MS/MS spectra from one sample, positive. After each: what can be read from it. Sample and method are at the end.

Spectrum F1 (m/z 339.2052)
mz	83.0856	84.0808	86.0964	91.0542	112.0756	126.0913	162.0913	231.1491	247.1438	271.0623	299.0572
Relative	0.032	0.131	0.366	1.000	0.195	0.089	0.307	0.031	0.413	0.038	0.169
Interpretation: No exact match. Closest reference: Denatonium, CC[N+](CC)(CC(=O)Nc1c(C)cccc1C)Cc1ccccc1 ([M]+ 325.2274), shifted by +13.9793 (+O -H2). 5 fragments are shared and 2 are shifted. That gives C21H27N2O2+. Probably CH2 oxidized to a carbonyl; the site is not known. The scaffold is a hypothesis. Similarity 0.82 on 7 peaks. Observed at 4.1 min.
Peak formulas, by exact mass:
247.1438 C14H19N2O2+ (C7H8 lost)
162.0913 C10H12NO+
112.0756 C6H10NO+
91.0542 C7H7+
86.0964 C5H12N+
84.0808 C5H10N+

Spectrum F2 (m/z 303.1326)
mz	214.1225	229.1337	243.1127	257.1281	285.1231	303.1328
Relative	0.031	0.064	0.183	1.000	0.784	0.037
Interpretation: Likely formula C16H18N2O4 ([M+H]+, ion C16H19N2O4+). (p = 0.97). Observed at 4.1 min.
Peak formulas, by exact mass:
303.1328 C16H19N2O4+ (precursor)
285.1231 C16H17N2O3+ (H2O lost)
257.1281 C15H17N2O2+ (CH2O2 lost)
243.1127 C14H15N2O2+ (C2H4O2 lost)
229.1337 C14H17N2O+ (C2H2O3 lost)
Chance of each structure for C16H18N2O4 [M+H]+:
C=CC1=C(C)C(=CC2=C(C)C(CCC(=O)O)C(=O)N2)NC1=O 38%
C=CC1=C(C)C(=O)NC1=CC1=C(C)C(CCC(=O)O)C(=O)N1 35%
not listed 27%

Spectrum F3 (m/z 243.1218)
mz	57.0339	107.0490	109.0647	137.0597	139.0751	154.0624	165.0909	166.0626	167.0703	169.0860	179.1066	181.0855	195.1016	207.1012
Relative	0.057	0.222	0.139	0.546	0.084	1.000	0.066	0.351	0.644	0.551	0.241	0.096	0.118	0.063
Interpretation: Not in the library, but it fragments like Guaifenesin (COc1ccccc1OCC(O)CO) offset by +44.0262 = +C2H4O. 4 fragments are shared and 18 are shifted. That gives C12H18O5 ([M+H]+). Treat the relationship as a lead only. Observed at 4.2 min.
Peak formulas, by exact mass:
207.1012 C12H15O3+ (2 H2O lost)
195.1016 C11H15O3+ (CH4O2 lost)
181.0855 C10H13O3+ (C2H6O2 lost)
179.1066 C11H15O2+ (CH2O2 + H2O lost)
169.0860 C9H13O3+ (C3H6O2 lost)
167.0703 C9H11O3+ (C3H8O2 lost)
166.0626 C9H10O3+•
165.0909 C10H13O2+ (C2H6O3 lost)
154.0624 C8H10O3+•
139.0751 C8H11O2+
137.0597 C8H9O2+
109.0647 C7H9O+
107.0490 C7H7O+
57.0339 C3H5O+

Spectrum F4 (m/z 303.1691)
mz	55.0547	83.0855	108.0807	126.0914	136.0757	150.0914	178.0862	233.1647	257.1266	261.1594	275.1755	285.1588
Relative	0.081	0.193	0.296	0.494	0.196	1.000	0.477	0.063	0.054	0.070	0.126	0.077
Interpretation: Ion formula C17H23N2O3+; adduct and structure open. (p = 0.99). Observed at 4.2 min.
Peak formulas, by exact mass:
285.1588 C17H21N2O2+ (H2O lost)
275.1755 C16H23N2O2+ (CO lost)
261.1594 C15H21N2O2+ (C2H2O lost)
233.1647 C14H21N2O+ (C3H2O2 lost)
178.0862 C10H12NO2+
150.0914 C9H12NO+
136.0757 C8H10NO+
126.0914 C7H12NO+
108.0807 C7H10N+
83.0855 C6H11+
55.0547 C4H7+

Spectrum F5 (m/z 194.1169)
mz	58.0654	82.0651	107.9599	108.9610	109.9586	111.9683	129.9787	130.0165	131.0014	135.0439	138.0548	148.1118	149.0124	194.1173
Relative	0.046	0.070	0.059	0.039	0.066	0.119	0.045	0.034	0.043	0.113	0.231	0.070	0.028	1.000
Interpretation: Likely formula C11H15NO2 ([M+H]+, ion C11H16NO2+). (p = 0.97). Observed at 4.3 min.
Peak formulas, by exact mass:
194.1173 C11H16NO2+ (precursor)
148.1118 C10H14N+ (CH2O2 lost)
138.0548 C7H8NO2+ (C4H8 lost)
135.0439 C8H7O2+ (C3H9N lost)
82.0651 C5H8N+
58.0654 C3H8N+
Chance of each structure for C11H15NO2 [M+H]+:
Isobutamben, CC(C)COC(=O)c1ccc(N)cc1 7%
Butyl 4-aminobenzoate, CCCCOC(=O)c1ccc(N)cc1 3%
not listed 90%

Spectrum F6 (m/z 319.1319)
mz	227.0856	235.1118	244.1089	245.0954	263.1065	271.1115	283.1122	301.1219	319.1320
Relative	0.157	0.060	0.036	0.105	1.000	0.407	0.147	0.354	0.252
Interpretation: Ion formula C21H19O3+; adduct and structure open. (p = 0.98). Observed at 4.3 min.
Peak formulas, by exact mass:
319.1320 C21H19O3+ (precursor)
301.1219 C21H17O2+ (H2O lost)
283.1122 C21H15O+ (2 H2O lost)
271.1115 C20H15O+ (CH4O2 lost)
263.1065 C18H15O2+ (C3H4O lost)
245.0954 C18H13O+ (C3H6O2 lost)
235.1118 C17H15O+ (C4H4O2 lost)
227.0856 C18H11+ (C3H8O3 lost)

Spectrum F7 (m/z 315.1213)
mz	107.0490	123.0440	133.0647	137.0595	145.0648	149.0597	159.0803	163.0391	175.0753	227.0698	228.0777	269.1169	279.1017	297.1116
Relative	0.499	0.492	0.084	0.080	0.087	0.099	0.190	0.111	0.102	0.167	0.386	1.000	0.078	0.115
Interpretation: Likely formula C18H18O5 ([M+H]+, ion C18H19O5+). (p = 0.96). Observed at 4.3 min.
Peak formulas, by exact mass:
297.1116 C18H17O4+ (H2O lost)
279.1017 C18H15O3+ (2 H2O lost)
269.1169 C17H17O3+ (CH2O2 lost)
228.0777 C14H12O3+•
227.0698 C14H11O3+ (C4H8O2 lost)
175.0753 C11H11O2+
163.0391 C9H7O3+
159.0803 C11H11O+
149.0597 C9H9O2+
145.0648 C10H9O+
137.0595 C8H9O2+
133.0647 C9H9O+
123.0440 C7H7O2+
107.0490 C7H7O+

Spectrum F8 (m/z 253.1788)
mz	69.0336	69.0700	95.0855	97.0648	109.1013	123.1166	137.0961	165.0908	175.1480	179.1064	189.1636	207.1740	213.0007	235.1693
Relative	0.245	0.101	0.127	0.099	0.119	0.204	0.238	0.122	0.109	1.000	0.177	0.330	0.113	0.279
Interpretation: Likely formula C15H24O3 ([M+H]+, ion C15H25O3+). (p = 0.93). Observed at 4.4 min.
Peak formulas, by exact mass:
235.1693 C15H23O2+ (H2O lost)
207.1740 C14H23O+ (CH2O2 lost)
189.1636 C14H21+ (CH2O2 + H2O lost)
179.1064 C11H15O2+ (C4H10O lost)
175.1480 C13H19+ (C2H6O3 lost)
165.0908 C10H13O2+ (C5H12O lost)
137.0961 C9H13O+
123.1166 C9H15+
109.1013 C8H13+
97.0648 C6H9O+
95.0855 C7H11+
69.0700 C5H9+
69.0336 C4H5O+

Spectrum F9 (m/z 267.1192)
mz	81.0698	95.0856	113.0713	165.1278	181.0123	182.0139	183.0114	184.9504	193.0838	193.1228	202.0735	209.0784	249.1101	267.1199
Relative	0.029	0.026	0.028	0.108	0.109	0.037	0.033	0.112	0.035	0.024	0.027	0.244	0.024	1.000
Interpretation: Likely formula C12H20O5 ([M+Na]+, ion C12H20NaO5+). (p = 0.94). Observed at 4.5 min.
Peak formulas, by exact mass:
267.1199 C12H20NaO5+ (precursor)
249.1101 C12H18NaO4+ (H2O lost)
209.0784 C9H14NaO4+ (C3H6O lost)
193.1228 C12H17O2+ (H3NaO3 lost)
193.0838 C9H14NaO3+ (C3H6O2 lost)
165.1278 C11H17O+
95.0856 C7H11+
81.0698 C6H9+

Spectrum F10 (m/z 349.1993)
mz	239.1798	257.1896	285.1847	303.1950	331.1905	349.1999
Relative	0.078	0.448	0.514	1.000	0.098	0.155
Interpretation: Likely formula C20H28O5 ([M+H]+, ion C20H29O5+). (p = 0.97). Observed at 4.5 min.
Peak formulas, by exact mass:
349.1999 C20H29O5+ (precursor)
331.1905 C20H27O4+ (H2O lost)
303.1950 C19H27O3+ (CH2O2 lost)
285.1847 C19H25O2+ (CH2O2 + H2O lost)
257.1896 C18H25O+ (C2H4O4 lost)
239.1798 C18H23+
Chance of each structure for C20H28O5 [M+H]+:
Gibberellin A53, C=C1CC23CC1(O)CCC2C1(C)CCCC(C)(C(=O)O)C1C3C(=O)O 14%
C=C1C(=O)OC23CCC4C(C)(C(=O)O)CCCC4(C)C2CCC1(O)C3 9%
not listed 77%

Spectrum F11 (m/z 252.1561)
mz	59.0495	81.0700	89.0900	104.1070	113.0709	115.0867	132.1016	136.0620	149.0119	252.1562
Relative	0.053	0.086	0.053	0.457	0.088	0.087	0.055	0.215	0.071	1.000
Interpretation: Ion formula C12H23NNaO3+; adduct and structure open. Another ion of the same compound would help confirm this. (p = 0.98). Observed at 4.5 min.
Peak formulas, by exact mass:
252.1562 C12H23NNaO3+ (precursor)
132.1016 C6H14NO2+
104.1070 C5H14NO+
81.0700 C6H9+
59.0495 C3H7O+

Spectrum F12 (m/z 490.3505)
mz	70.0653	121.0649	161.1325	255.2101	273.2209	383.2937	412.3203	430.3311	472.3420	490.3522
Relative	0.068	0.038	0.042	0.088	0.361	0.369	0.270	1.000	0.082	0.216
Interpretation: Ion formula C29H48NO5+; adduct and structure open. Class: Steroids and steroid derivatives. (p = 0.99). Observed at 4.6 min.
Peak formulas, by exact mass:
490.3522 C29H48NO5+ (precursor)
472.3420 C29H46NO4+ (H2O lost)
430.3311 C27H44NO3+ (C2H4O2 lost)
412.3203 C27H42NO2+ (C2H6O3 lost)
383.2937 C26H39O2+
273.2209 C19H29O+
255.2101 C19H27+
161.1325 C12H17+
70.0653 C4H8N+

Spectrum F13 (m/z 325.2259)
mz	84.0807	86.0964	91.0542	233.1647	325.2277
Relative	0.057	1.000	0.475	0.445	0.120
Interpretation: Ion formula C21H29N2O+; adduct and structure open. Class: Carboxylic acids and derivatives. (p = 1.00). Observed at 4.6 min.
Peak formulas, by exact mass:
325.2277 C21H29N2O+ (precursor)
233.1647 C14H21N2O+ (C7H8 lost)
91.0542 C7H7+
86.0964 C5H12N+
84.0807 C5H10N+

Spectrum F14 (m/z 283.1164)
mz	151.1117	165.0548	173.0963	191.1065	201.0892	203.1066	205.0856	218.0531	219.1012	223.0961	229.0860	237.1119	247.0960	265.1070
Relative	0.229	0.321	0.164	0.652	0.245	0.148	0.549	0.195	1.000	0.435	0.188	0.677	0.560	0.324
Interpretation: Likely formula C14H18O6 ([M+H]+, ion C14H19O6+). (p = 0.94). Observed at 4.7 min.
Peak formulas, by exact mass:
265.1070 C14H17O5+ (H2O lost)
247.0960 C14H15O4+ (2 H2O lost)
237.1119 C13H17O4+ (CH2O2 lost)
229.0860 C14H13O3+ (3 H2O lost)
223.0961 C12H15O4+ (C2H4O2 lost)
219.1012 C13H15O3+ (CH2O2 + H2O lost)
205.0856 C12H13O3+ (C2H6O3 lost)
203.1066 C13H15O2+ (CH4O4 lost)
191.1065 C12H15O2+ (C2H4O4 lost)
173.0963 C12H13O+
165.0548 C9H9O3+
151.1117 C10H15O+

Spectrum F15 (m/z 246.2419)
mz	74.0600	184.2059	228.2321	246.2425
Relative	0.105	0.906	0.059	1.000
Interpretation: Likely formula C14H31NO2 ([M+H]+, ion C14H32NO2+). (p = 0.94). Observed at 4.8 min.
Peak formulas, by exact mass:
246.2425 C14H32NO2+ (precursor)
228.2321 C14H30NO+ (H2O lost)
184.2059 C12H26N+ (C2H6O2 lost)
74.0600 C3H8NO+

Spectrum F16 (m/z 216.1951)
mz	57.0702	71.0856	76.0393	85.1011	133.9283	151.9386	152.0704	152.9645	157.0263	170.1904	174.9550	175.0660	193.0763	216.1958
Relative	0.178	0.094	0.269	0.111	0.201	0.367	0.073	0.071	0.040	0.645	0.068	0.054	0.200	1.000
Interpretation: Likely formula C12H25NO2 ([M+H]+, ion C12H26NO2+). Class: Carboxylic acids and derivatives. (p = 1.00). Observed at 4.8 min.
Peak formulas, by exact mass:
216.1958 C12H26NO2+ (precursor)
170.1904 C11H24N+ (CH2O2 lost)
85.1011 C6H13+
76.0393 C2H6NO2+
71.0856 C5H11+
57.0702 C4H9+
Chance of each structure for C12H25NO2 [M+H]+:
2-(decylamino)acetic acid, CCCCCCCCCCNCC(=O)O 30%
not listed 70%

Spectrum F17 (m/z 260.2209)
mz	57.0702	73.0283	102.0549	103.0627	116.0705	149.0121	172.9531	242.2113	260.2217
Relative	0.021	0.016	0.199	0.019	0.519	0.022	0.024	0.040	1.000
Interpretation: Likely formula C14H29NO3 ([M+H]+, ion C14H30NO3+). (p = 0.90). Observed at 4.8 min.
Peak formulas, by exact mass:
260.2217 C14H30NO3+ (precursor)
242.2113 C14H28NO2+ (H2O lost)
116.0705 C5H10NO2+
102.0549 C4H8NO2+

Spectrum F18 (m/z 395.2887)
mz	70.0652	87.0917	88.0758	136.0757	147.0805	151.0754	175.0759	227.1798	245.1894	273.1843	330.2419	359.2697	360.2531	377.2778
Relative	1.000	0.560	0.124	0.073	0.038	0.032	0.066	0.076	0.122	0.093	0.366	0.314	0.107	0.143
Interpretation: Likely formula C22H38N2O4 ([M+H]+, ion C22H39N2O4+). (p = 0.83). Observed at 4.8 min.
Peak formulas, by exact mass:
360.2531 C22H34NO3+ (H2O + NH3 lost)
359.2697 C22H35N2O2+ (2 H2O lost)
330.2419 C21H32NO2+ (CH7NO2 lost)
245.1894 C17H25O+
175.0759 C11H11O2+
136.0757 C8H10NO+
88.0758 C4H10NO+
87.0917 C4H11N2+
70.0652 C4H8N+

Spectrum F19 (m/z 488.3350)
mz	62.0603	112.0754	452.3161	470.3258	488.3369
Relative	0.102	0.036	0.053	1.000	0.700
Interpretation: Ion formula C29H46NO5+; adduct and structure open. (p = 0.97). Observed at 4.9 min.
Peak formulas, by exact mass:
488.3369 C29H46NO5+ (precursor)
470.3258 C29H44NO4+ (H2O lost)
452.3161 C29H42NO3+ (2 H2O lost)
62.0603 C2H8NO+

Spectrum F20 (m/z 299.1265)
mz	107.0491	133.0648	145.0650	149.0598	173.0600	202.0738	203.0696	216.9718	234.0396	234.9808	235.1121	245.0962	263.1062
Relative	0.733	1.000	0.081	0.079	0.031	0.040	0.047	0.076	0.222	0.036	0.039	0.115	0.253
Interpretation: [M+H]+, C18H18O4, O=C1OCC(Cc2cccc(O)c2)C1Cc1cccc(O)c1, Enterolactone [level 2]. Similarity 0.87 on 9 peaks. Observed at 4.9 min.
Peak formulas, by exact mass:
263.1062 C18H15O2+ (2 H2O lost)
245.0962 C18H13O+ (3 H2O lost)
235.1121 C17H15O+ (CH2O2 + H2O lost)
149.0598 C9H9O2+
145.0650 C10H9O+
133.0648 C9H9O+
107.0491 C7H7O+

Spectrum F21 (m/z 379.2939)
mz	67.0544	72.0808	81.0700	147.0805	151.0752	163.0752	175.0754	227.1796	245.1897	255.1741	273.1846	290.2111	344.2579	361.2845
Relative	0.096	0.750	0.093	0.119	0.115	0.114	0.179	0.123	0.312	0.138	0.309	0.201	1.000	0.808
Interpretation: Likely formula C22H38N2O3 ([M+H]+, ion C22H39N2O3+). (p = 0.88). Observed at 4.9 min.
Peak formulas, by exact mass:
361.2845 C22H37N2O2+ (H2O lost)
344.2579 C22H34NO2+ (H2O + NH3 lost)
290.2111 C18H28NO2+ (C4H11NO lost)
245.1897 C17H25O+
175.0754 C11H11O2+
163.0752 C10H11O2+
151.0752 C9H11O2+
147.0805 C10H11O+
81.0700 C6H9+
72.0808 C4H10N+
67.0544 C5H7+

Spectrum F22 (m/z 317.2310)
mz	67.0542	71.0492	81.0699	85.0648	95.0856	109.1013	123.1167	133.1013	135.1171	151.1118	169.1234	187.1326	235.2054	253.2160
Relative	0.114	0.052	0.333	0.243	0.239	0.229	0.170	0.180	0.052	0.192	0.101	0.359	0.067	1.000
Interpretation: Likely formula C17H32O5 ([M+H]+, ion C17H33O5+). Class: Fatty Acyls. (p = 0.90). Observed at 4.9 min.
Peak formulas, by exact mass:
253.2160 C16H29O2+ (CH2O2 + H2O lost)
235.2054 C16H27O+ (CH6O4 lost)
187.1326 C10H19O3+
151.1118 C10H15O+
135.1171 C10H15+
133.1013 C10H13+
123.1167 C9H15+
109.1013 C8H13+
95.0856 C7H11+
85.0648 C5H9O+
81.0699 C6H9+
71.0492 C4H7O+
67.0542 C5H7+

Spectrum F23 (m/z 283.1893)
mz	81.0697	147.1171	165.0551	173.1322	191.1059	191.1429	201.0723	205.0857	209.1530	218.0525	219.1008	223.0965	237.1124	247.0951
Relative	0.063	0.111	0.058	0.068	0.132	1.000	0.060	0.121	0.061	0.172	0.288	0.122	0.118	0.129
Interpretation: Ion formula C16H27O4+; adduct and structure open. Another ion of the same compound would help confirm this. (p = 0.94). Observed at 4.9 min.
Peak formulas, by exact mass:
209.1530 C13H21O2+ (C3H6O2 lost)
191.1429 C13H19O+ (C3H8O3 lost)
173.1322 C13H17+
147.1171 C11H15+
81.0697 C6H9+

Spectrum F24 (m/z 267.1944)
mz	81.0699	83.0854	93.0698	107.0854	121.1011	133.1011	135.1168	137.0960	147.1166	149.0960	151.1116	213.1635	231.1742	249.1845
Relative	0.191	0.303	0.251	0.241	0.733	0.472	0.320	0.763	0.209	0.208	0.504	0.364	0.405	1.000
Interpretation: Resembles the [M+H-2H2O]+ spectrum of FA 18:2;O3 (m/z 293.2111); the precursor differs by -C2H2. (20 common, 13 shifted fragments) Ion formula C16H27O3+. The link is tentative. Observed at 5.0 min.
Peak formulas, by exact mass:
249.1845 C16H25O2+ (H2O lost)
231.1742 C16H23O+ (2 H2O lost)
213.1635 C16H21+ (3 H2O lost)
151.1116 C10H15O+
149.0960 C10H13O+
147.1166 C11H15+
137.0960 C9H13O+
135.1168 C10H15+
133.1011 C10H13+
121.1011 C9H13+
107.0854 C8H11+
93.0698 C7H9+
83.0854 C6H11+
81.0699 C6H9+

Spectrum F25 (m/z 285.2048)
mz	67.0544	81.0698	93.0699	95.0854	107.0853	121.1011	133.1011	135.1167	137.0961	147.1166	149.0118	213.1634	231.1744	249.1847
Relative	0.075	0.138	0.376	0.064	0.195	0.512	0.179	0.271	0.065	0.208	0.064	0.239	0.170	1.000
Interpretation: Ion formula C16H29O4+; adduct and structure open. (p = 1.00). Observed at 5.0 min.
Peak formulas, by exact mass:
249.1847 C16H25O2+ (2 H2O lost)
231.1744 C16H23O+ (3 H2O lost)
213.1634 C16H21+ (H8O4 lost)
147.1166 C11H15+
137.0961 C9H13O+
135.1167 C10H15+
133.1011 C10H13+
121.1011 C9H13+
107.0853 C8H11+
95.0854 C7H11+
93.0699 C7H9+
81.0698 C6H9+
67.0544 C5H7+

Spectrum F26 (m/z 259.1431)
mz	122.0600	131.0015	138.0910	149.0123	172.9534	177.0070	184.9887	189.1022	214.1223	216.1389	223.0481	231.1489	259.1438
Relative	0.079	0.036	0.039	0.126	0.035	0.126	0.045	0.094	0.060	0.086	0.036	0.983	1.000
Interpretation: Best ion formula, uncertain: C15H19N2O2+. (p = 0.73). Observed at 5.0 min.
Peak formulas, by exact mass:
259.1438 C15H19N2O2+ (precursor)
231.1489 C14H19N2O+ (CO lost)
216.1389 C14H18NO+ (HNCO lost)
214.1223 C14H16NO+ (CH3NO lost)
189.1022 C11H13N2O+ (C4H6O lost)
122.0600 C7H8NO+

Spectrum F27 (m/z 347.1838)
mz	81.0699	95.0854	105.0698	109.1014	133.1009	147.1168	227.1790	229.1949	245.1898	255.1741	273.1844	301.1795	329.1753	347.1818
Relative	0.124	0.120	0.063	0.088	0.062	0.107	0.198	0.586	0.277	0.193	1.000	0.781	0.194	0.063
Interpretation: Ion formula C20H27O5+; adduct and structure open. (p = 0.99). Observed at 5.0 min.
Peak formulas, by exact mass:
347.1818 C20H27O5+ (precursor)
329.1753 C20H25O4+ (H2O lost)
301.1795 C19H25O3+ (CH2O2 lost)
273.1844 C18H25O2+ (C2H2O3 lost)
255.1741 C18H23O+ (C2H4O4 lost)
245.1898 C17H25O+
229.1949 C17H25+
227.1790 C17H23+
147.1168 C11H15+
133.1009 C10H13+
109.1014 C8H13+
105.0698 C8H9+
95.0854 C7H11+
81.0699 C6H9+

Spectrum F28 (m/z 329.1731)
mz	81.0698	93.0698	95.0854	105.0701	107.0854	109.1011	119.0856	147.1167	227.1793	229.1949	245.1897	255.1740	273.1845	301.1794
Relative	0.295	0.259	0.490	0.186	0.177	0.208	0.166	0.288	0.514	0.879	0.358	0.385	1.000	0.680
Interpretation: Ion formula C20H25O4+; adduct and structure open. (p = 0.99) Possibly an in-source product of F27. Observed at 5.0 min.
Peak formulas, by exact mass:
301.1794 C19H25O3+ (CO lost)
273.1845 C18H25O2+ (C2O2 lost)
255.1740 C18H23O+ (C2H2O3 lost)
245.1897 C17H25O+ (C3O3 lost)
229.1949 C17H25+ (C3O4 lost)
227.1793 C17H23+
147.1167 C11H15+
119.0856 C9H11+
109.1011 C8H13+
107.0854 C8H11+
105.0701 C8H9+
95.0854 C7H11+
93.0698 C7H9+
81.0698 C6H9+

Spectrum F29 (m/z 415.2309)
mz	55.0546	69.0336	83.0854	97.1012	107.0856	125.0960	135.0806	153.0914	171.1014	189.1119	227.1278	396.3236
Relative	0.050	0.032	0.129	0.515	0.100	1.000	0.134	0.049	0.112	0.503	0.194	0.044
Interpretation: Ion formula C21H35O8+; adduct and structure open. (p = 0.94). Observed at 5.0 min.
Peak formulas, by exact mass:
227.1278 C12H19O4+
189.1119 C9H17O4+
171.1014 C9H15O3+
153.0914 C9H13O2+
135.0806 C9H11O+
125.0960 C8H13O+
107.0856 C8H11+
97.1012 C7H13+
83.0854 C6H11+
55.0546 C4H7+

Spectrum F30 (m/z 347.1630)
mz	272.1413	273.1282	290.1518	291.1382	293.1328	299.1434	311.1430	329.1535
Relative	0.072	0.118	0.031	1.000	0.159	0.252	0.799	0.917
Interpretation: Precursor ion composition C23H23O3+; no structure assigned. Observed at 5.1 min.
Peak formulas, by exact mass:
329.1535 C23H21O2+ (H2O lost)
311.1430 C23H19O+ (2 H2O lost)
299.1434 C22H19O+ (CH4O2 lost)
293.1328 C23H17+ (3 H2O lost)
291.1382 C20H19O2+ (C3H4O lost)
273.1282 C20H17O+ (C3H6O2 lost)

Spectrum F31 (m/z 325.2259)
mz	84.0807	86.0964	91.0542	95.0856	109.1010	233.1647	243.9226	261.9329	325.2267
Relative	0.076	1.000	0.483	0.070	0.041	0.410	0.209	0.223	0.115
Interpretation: C21H29N2O, seen as [M]+. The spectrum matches Denatonium, CC[N+](CC)(CC(=O)Nc1c(C)cccc1C)Cc1ccccc1 (MSI level 2). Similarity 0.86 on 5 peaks. Observed at 5.1 min.
Peak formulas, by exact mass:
325.2267 C21H29N2O+ (precursor)
233.1647 C14H21N2O+ (C7H8 lost)
91.0542 C7H7+ benzyl/tropylium
86.0964 C5H12N+
84.0807 C5H10N+

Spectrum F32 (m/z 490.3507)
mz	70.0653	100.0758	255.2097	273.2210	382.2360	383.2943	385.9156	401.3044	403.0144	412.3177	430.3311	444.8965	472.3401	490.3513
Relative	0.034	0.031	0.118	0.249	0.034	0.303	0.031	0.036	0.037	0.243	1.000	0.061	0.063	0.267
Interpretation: Ion formula C29H48NO5+; adduct and structure open. Class: Steroids and steroid derivatives. (p = 0.99). Observed at 5.1 min.
Peak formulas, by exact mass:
490.3513 C29H48NO5+ (precursor)
430.3311 C27H44NO3+ (C2H4O2 lost)
383.2943 C26H39O2+
273.2210 C19H29O+
255.2097 C19H27+

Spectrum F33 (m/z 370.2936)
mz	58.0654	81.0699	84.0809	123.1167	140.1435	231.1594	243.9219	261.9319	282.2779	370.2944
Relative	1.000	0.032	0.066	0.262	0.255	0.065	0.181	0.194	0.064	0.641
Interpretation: Ion formula C21H40NO4+; adduct and structure open. Class: Fatty Acyls. (p = 1.00). Observed at 5.1 min.
Peak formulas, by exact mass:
370.2944 C21H40NO4+ (precursor)
231.1594 C12H23O4+
140.1435 C9H18N+
123.1167 C9H15+
84.0809 C5H10N+
58.0654 C3H8N+

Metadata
Sample origin: Pan troglodytes
MS platform: Q Exactive
Material: feces
Method: LC-MS/MS, Q Exactive, DDA
Extract: 50% methanol
Study: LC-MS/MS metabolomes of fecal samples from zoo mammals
